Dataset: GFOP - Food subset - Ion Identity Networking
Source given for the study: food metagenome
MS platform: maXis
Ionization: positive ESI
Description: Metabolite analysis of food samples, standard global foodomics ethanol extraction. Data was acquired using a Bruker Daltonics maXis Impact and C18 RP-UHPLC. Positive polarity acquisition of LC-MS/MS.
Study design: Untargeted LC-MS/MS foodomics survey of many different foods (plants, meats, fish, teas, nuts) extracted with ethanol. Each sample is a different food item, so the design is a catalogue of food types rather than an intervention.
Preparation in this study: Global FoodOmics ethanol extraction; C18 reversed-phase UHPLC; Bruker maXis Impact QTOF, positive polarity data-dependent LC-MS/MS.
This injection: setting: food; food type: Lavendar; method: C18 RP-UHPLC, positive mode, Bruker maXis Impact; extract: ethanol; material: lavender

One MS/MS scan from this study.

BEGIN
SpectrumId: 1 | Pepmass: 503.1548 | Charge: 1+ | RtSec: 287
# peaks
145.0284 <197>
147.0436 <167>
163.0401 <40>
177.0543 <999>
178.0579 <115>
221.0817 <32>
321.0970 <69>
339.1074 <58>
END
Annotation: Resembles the [M+H]+ spectrum of [(4E)-7-acetyloxy-6-hydroxy-2-methyl-10-oxo-2,3,6,7,8,9-hexahydrooxecin-3-yl] (E)-but-2-enoate (O=C(C=Cc1ccc(O)cc1)OCC1OC(OC(=O)C=Cc2ccc(O)cc2)C(O)C(O)C1O, m/z 473.1442); the precursor differs by +CH2O. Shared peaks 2, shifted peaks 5. Formula C25H26O11, [M+H]+. The link is tentative.
Peak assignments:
  147.0436 = C9H7O2+
  177.0543 = C10H9O3+
  321.0970 = C16H17O7+
